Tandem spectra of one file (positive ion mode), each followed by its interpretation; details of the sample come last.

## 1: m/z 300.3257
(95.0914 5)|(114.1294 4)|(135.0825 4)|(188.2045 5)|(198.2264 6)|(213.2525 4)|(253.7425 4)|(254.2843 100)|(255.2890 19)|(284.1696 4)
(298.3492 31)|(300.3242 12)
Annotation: Ion formula C19H42NO+; adduct and structure open. Confidence 1.00. RT = 9.4 min.
Fragment ions: 114.1294 C7H16N+; 254.2843 C17H36N+; 300.3242 C19H42NO+ precursor

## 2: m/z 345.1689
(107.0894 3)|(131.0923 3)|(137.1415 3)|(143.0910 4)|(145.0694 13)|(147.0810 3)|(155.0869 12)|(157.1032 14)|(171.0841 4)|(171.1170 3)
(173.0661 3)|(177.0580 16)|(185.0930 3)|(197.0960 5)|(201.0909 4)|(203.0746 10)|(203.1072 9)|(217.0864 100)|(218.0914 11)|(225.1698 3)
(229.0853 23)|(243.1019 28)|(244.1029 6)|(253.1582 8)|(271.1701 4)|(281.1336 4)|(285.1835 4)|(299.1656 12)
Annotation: Likely formula C20H24O5 ([M+H]+, ion C20H25O5+). Class: Prenol lipids. Confidence 0.95. RT = 4.6 min.
Fragment ions: 155.0869 C12H11+; 157.1032 C12H13+; 197.0960 C14H13O+; 203.1072 C13H15O2+; 217.0864 C13H13O3+; 243.1019 C15H15O3+; 253.1582 C18H21O+; 271.1701 C18H23O2+; 299.1656 C19H23O3+
Chance of each structure for C20H24O5 [M+H]+: CC(C(=O)O)c1ccc2c(c1)C(=O)CC1C(C)(C(=O)O)CCCC21C (in silico) (19%); CC1(C(=O)O)CCCC2(C)C3=C(CCC12)C(=O)C1=C(CC3)C(=O)OC1 (5%); other (76%)

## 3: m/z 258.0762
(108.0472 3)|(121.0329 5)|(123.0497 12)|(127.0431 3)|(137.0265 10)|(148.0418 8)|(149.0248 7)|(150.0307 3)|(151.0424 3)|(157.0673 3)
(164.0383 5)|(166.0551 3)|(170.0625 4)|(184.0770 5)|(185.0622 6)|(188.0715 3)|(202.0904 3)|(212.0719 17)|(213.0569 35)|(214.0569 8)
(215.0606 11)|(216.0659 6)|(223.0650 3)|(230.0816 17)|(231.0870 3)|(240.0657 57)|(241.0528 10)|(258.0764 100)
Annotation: Likely formula C14H11NO4 ([M+H]+, ion C14H12NO4+). Confidence 0.97. RT = 3.2 min.
Fragment ions: 149.0248 C8H5O3+; 184.0770 C12H10NO+; 185.0622 C12H9O2+; 188.0715 C11H10NO2+; 212.0719 C13H10NO2+; 213.0569 C13H9O3+; 216.0659 C12H10NO3+; 230.0816 C13H12NO3+; 240.0657 C14H10NO3+; 258.0764 C14H12NO4+ precursor
Chance of each structure for C14H11NO4 [M+H]+: Clitocybin A, O=C1c2cc(O)cc(O)c2CN1c1ccc(O)cc1 (15%); other (85%)

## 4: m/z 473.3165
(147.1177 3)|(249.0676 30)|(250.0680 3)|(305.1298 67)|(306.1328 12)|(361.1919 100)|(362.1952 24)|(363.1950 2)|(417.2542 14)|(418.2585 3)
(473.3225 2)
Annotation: Likely formula C29H45O3P ([M+H]+, ion C29H46O3P+). Class: Benzene and substituted derivatives. Confidence 0.94. RT = 8.5 min.
Fragment ions: 249.0676 C13H14O3P+; 305.1298 C17H22O3P+; 361.1919 C21H30O3P+; 473.3225 C29H46O3P+ precursor
Chance of each structure for C29H45O3P [M+H]+: CC(C)(C)c1ccc(OP(C)(=O)Oc2ccc(C(C)(C)C)cc2C(C)(C)C)c(C(C)(C)C)c1 (25%); bis(2,4-ditert-butylphenyl) methyl phosphite, COP(Oc1ccc(C(C)(C)C)cc1C(C)(C)C)Oc1ccc(C(C)(C)C)cc1C(C)(C)C (14%); Cc1cc(C(C)(C)C)c(OP(O)Oc2ccc(C(C)(C)C)cc2C(C)(C)C)c(C(C)(C)C)c1 (11%); other (50%)

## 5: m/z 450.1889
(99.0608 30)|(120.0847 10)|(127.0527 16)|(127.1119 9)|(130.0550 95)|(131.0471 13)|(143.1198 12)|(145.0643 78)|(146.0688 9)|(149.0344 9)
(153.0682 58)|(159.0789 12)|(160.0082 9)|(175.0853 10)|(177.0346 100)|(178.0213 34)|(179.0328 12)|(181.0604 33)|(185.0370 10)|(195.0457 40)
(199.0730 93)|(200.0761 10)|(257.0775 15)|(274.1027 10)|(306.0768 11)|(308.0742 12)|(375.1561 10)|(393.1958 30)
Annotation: Likely formula C18H31N3O8S ([M+H]+, ion C18H32N3O8S+). Class: Carboxylic acids and derivatives. Confidence 0.94. RT = 2.9 min.
Fragment ions: 120.0847 C5H14NS+; 127.1119 C8H15O+; 143.1198 C7H15N2O+; 145.0643 C8H7N3+•; 149.0344 C7H5N2O2+; 159.0789 C9H9N3+•; 160.0082 C5H6NO3S+; 178.0213 C8H6N2OS+•; 179.0328 C7H5N3O3+•; 181.0604 C8H9N2O3+; 199.0730 C8H11N2O4+; 257.0775 C10H13N2O6+; 306.0768 C10H16N3O6S+; 308.0742 C15H16O5S+•

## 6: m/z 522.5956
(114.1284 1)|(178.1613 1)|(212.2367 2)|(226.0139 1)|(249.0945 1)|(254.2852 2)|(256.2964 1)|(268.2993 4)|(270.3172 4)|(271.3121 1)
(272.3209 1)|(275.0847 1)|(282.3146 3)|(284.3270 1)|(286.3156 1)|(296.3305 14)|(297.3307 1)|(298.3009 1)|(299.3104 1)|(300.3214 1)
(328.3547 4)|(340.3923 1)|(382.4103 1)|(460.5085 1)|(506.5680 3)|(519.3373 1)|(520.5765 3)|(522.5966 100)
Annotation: Ion formula C36H76N+; adduct and structure open. Confidence 0.93. RT = 11.6 min.
Fragment ions: 114.1284 C7H16N+; 254.2852 C17H36N+; 268.2993 C18H38N+; 270.3172 C18H40N+; 296.3305 C20H42N+; 506.5680 C35H72N+; 522.5966 C36H76N+ precursor

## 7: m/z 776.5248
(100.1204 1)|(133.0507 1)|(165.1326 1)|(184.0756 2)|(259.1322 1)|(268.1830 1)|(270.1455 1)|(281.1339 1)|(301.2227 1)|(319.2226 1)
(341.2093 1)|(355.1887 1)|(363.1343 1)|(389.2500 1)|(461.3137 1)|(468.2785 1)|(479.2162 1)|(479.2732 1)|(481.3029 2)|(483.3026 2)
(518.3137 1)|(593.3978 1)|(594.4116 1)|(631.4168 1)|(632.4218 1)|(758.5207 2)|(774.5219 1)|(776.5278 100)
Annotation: Lipid: PC 36:7 (C44H74NO8P, [M+H]+). Only the total of carbons and double bonds is known. RT = 6.1 min.
Fragment ions: 133.0507 C5H9O4+; 270.1455 C14H22O5+•; 341.2093 C15H34O6P+; 355.1887 C15H32O7P+; 468.2785 C28H38NO5+; 483.3026 C30H44O3P+; 593.3978 C34H58O6P+; 631.4168 C37H60O6P+; 758.5207 C44H73NO7P+

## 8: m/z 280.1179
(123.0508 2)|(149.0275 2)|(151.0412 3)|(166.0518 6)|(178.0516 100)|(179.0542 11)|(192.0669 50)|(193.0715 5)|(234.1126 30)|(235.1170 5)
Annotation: Likely formula C14H17NO5 ([M+H]+, ion C14H18NO5+). Class: Carboxylic acids and derivatives. Confidence 1.00. RT = 3.6 min.
Fragment ions: 166.0518 C8H8NO3+; 178.0516 C9H8NO3+; 192.0669 C10H10NO3+; 234.1126 C13H16NO3+
Chance of each structure for C14H17NO5 [M+H]+: CC(C)CC(C(=O)O)N1Cc2c(O)cc(O)cc2C1=O (in silico) (22%); other (78%)

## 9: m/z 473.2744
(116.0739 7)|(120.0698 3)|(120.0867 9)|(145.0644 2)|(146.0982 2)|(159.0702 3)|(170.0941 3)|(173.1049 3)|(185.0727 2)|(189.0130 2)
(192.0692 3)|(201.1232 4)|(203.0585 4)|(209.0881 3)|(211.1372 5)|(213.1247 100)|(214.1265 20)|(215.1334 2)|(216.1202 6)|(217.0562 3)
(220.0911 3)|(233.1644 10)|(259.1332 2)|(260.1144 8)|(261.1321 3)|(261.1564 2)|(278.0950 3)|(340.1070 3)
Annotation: Likely formula C25H36N4O5 ([M+H]+, ion C25H37N4O5+). Class: Polypeptides. Confidence 0.92. RT = 3.0 min.
Fragment ions: 201.1232 C9H17N2O3+; 213.1247 C10H17N2O3+; 233.1644 C14H21N2O+
Chance of each structure for C25H36N4O5 [M+H]+: Ile-Phe-Pro-Pro, CCC(C)C(N)C(=O)NC(Cc1ccccc1)C(=O)N1CCCC1C(=O)N1CCCC1C(=O)O (11%); CCC(C)C(NC(=O)C(N)Cc1ccccc1)C(=O)N1CCCC1C(=O)N1CCCC1C(=O)O (in silico) (11%); CC(C)CC(NC(=O)C(N)Cc1ccccc1)C(=O)N1CCCC1C(=O)N1CCCC1C(=O)O (in silico) (9%); other (69%)

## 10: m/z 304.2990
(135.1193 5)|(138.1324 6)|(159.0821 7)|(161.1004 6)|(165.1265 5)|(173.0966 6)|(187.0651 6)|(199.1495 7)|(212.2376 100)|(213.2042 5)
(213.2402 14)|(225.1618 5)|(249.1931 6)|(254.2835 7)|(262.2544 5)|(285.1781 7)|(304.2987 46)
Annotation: Ion formula C21H38N+; adduct and structure open. Class: Benzene and substituted derivatives. Confidence 0.94. RT = 6.0 min.
Fragment ions: 212.2376 C14H30N+; 262.2544 C18H32N+; 304.2987 C21H38N+ precursor

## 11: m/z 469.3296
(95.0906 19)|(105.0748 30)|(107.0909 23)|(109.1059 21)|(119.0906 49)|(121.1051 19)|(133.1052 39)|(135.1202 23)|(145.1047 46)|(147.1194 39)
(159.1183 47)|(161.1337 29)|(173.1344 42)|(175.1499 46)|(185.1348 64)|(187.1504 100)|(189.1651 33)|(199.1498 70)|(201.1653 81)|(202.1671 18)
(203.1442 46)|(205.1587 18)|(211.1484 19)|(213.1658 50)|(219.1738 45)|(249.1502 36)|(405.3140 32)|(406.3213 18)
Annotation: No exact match. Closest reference: Machaerogenin, CC1(CO)CC2C3=CCC4C5(C)CCC(O)C(C)(C)C5CCC4(C)C3(C)CCC23CC1OC3=O ([M+H]+ 471.3469), shifted by -2.0157 (-H2). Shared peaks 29, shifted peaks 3. Formula C30H44O4, [M+H]+. The formula is firmer than the structure. RT = 4.6 min.
Fragment ions: 159.1183 C12H15+; 161.1337 C12H17+; 173.1344 C13H17+; 175.1499 C13H19+; 185.1348 C14H17+; 187.1504 C14H19+; 189.1651 C14H21+; 199.1498 C15H19+; 201.1653 C15H21+; 203.1442 C14H19O+; 205.1587 C14H21O+; 211.1484 C16H19+

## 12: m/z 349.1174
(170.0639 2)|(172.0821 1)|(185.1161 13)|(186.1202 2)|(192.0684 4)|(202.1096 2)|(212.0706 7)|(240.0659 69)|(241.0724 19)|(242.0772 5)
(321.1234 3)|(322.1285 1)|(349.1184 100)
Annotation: Likely formula C20H16N2O4 ([M+H]+, ion C20H17N2O4+). Confidence 0.92. RT = 3.2 min.
Fragment ions: 212.0706 C13H10NO2+; 240.0659 C14H10NO3+; 321.1234 C19H17N2O3+; 349.1184 C20H17N2O4+ precursor
Chance of each structure for C20H16N2O4 [M+H]+: bis(4-aminophenyl) benzene-1,4-dicarboxylate, Nc1ccc(OC(=O)c2ccc(C(=O)Oc3ccc(N)cc3)cc2)cc1 (35%); other (65%)

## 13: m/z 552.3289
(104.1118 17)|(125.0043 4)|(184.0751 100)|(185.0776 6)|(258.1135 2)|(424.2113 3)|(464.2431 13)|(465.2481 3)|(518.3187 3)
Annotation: Likely formula C26H50NO9P ([M+H]+, ion C26H51NO9P+). Class: Glycerophospholipids. Confidence 0.98. RT = 5.0 min.
Fragment ions: 184.0751 C5H15NO4P+; 464.2431 C21H39NO8P+

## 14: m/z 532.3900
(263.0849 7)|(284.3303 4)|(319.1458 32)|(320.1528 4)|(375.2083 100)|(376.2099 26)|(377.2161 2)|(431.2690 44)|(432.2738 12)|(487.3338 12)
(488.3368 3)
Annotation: Ion formula C32H55NO3P+; adduct and structure open. Class: Benzene and substituted derivatives. Confidence 0.98. RT = 8.6 min.
Fragment ions: 263.0849 C14H16O3P+; 319.1458 C18H24O3P+; 375.2083 C22H32O3P+; 487.3338 C30H48O3P+

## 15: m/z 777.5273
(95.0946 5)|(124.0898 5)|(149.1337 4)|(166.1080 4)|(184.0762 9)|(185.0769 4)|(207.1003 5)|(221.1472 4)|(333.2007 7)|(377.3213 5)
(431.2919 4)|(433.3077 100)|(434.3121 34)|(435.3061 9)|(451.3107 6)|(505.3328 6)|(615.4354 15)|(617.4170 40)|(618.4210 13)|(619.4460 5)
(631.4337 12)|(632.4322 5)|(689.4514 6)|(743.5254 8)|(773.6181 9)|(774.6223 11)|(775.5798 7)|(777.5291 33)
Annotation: Ion formula C43H78KO9+; adduct and structure open. This ion alone may not settle the call. Confidence 0.94. RT = 9.3 min.
Fragment ions: 149.1337 C11H17+; 333.2007 C22H30K+; 431.2919 C25H44KO3+; 433.3077 C25H46KO3+; 451.3107 C26H43O6+; 505.3328 C28H50KO5+; 617.4170 C35H62KO6+; 631.4337 C36H64KO6+; 777.5291 C43H78KO9+ precursor

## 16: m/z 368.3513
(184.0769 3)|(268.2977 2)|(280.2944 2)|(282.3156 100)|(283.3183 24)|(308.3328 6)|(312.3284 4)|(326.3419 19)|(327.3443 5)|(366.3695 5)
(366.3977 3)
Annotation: Ion formula C23H46NO2+; adduct and structure open. Confidence 0.99. RT = 9.1 min.
Fragment ions: 282.3156 C19H40N+; 308.3328 C21H42N+; 326.3419 C21H44NO+

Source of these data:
Species: Trachymyrmex septentrionalis
Mass spectrometer: impact
Sample: extract: dichloromethane-methanol 2:1; treatment: Trichoderma sp. JKS1879
Data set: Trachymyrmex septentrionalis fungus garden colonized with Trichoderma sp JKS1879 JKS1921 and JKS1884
Tags: Fungus garden, Trichoderma
Repository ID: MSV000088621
